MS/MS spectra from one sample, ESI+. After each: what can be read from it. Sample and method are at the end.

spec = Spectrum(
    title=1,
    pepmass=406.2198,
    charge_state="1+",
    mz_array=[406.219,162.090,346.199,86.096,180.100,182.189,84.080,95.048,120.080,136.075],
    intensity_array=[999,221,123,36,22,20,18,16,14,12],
    label=["C22H32NO6+ precursor","C10H12NO+","C20H28NO4+ loss of C2H4O2","C5H12N+","C10H14NO2+","C12H24N+","C5H10N+","C6H7O+","C8H10N+","C8H10NO+"]
)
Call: Ion formula probably C22H32NO6+. Estimated probability 0.81. Retention 3.7 min.

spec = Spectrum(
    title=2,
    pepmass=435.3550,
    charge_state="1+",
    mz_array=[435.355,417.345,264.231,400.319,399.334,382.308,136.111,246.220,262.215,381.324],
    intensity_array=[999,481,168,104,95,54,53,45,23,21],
    label=["C26H47N2O3+ precursor","C26H45N2O2+ loss of H2O","C17H30NO+","C26H42NO2+ loss of H2O + NH3","C26H43N2O+ loss of 2 H2O","C26H40NO+ loss of 2 H2O + NH3","C9H14N+","C17H28N+","C17H28NO+","C26H41N2+ loss of 3 H2O"]
)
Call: Ion C26H47N2O3+, likely [M+H]+ of C26H46N2O3; structure open. Estimated probability 0.87. Retention 3.7 min.
Chance of each structure for C26H46N2O3 [M+H]+: NCCC1CC(O)CCC1C=CC1CC(O)CC(C=CC2CCC(O)CC2CCN)C1 0.16 | OC12CCCCC3CCN4CCCC(CCCCCCC5CCN(CCC1)C2O5)C4O3 (in silico) 0.03 | not listed 0.81

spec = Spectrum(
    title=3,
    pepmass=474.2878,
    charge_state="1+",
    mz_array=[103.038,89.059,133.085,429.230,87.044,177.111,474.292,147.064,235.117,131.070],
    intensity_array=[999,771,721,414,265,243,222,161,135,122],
    label=["C4H7O3+","C4H9O2+","C6H13O3+","C18H37O11+ loss of C2H7N","C4H7O2+","C8H17O4+","C20H44NO11+ precursor","C6H11O4+","C10H19O6+","C6H11O3+"]
)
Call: Ion C20H44NO11+, likely [M+NH4]+ of C20H40O11; structure open. Estimated probability 0.97. Retention 3.8 min.
Chance of each structure for C20H40O11 [M+NH4]+: CCOC(=O)COCCOCCOCCOCCOCCOCCOCCOCCO (in silico) 0.19 | not listed 0.81

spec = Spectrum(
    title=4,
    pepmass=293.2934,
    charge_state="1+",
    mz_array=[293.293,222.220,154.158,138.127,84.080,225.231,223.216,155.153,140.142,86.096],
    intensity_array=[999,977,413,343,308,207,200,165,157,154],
    label=["C19H37N2+ precursor","C15H28N+ loss of C4H9N","C10H20N+","C9H16N+","C5H10N+","C14H29N2+ loss of C5H8","C14H27N2+ loss of C5H10","C9H19N2+","C9H18N+","C5H12N+"]
)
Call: The ion is C19H37N2+. Estimated probability 1.00. Retention 3.6 min.

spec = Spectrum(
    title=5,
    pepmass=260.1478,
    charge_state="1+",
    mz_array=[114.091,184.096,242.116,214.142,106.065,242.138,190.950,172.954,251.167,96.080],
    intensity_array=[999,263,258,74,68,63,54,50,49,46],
    label=["C6H12NO+","C9H14NO3+ loss of C3H8O2","","C11H20NO3+ loss of CH2O2","C7H8N+","C12H20NO4+ loss of H2O","","","","C6H10N+"]
)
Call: Ion C12H22NO5+, likely [M+H]+ of C12H21NO5; structure open. Estimated probability 0.95. Retention 3.6 min.
Chance of each structure for C12H21NO5 [M+H]+: 6-(5-carboxypentylamino)-6-oxohexanoic acid, O=C(O)CCCCCNC(=O)CCCCC(=O)O 0.26 | not listed 0.74

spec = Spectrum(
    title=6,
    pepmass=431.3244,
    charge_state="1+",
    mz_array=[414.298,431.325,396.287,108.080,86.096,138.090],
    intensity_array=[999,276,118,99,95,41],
    label=["C26H40NO3+ loss of NH3","C26H43N2O3+ precursor","C26H38NO2+ loss of H2O + NH3","C7H10N+","C5H12N+","C8H12NO+"]
)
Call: The ion is C26H43N2O3+. Estimated probability 0.99. Retention 3.6 min.

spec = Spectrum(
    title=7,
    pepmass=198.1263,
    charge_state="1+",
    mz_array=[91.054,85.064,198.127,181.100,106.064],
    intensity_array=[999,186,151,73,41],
    label=["C7H7+","","C14H16N+ precursor","C14H13+ loss of NH3","C7H8N+ loss of C7H8"]
)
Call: The ion is C14H16N+. Likely class: Benzene and substituted derivatives. Estimated probability 1.00. Retention 3.6 min.

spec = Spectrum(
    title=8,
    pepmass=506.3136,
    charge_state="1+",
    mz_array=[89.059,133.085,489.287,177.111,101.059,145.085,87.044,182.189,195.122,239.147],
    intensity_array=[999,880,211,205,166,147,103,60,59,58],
    label=["C4H9O2+","C6H13O3+","C21H45O12+ loss of NH3","C8H17O4+","","","C4H7O2+","","",""]
)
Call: Level 3: related to the [M+NH4]+ ion of undecaethylene glycol, OCCOCCOCCOCCOCCOCCOCCOCCOCCOCCOCCO, with -CH2 (-14.0157 Da). Ion C21H48NO12+, neutral C21H44O12. The link is tentative. Retention 3.7 min.

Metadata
Source given for the study: environmental samples
Acquired on: Q Exactive
Preparation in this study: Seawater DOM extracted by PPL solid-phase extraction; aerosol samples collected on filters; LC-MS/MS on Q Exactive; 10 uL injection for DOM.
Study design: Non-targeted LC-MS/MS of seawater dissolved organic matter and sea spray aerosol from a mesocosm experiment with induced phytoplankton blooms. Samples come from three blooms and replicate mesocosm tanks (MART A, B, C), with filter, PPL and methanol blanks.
Time: time point A
Setting: BEAST 2018 mesocosm experiment
Bloom: 2
Material: sea spray aerosol
Title: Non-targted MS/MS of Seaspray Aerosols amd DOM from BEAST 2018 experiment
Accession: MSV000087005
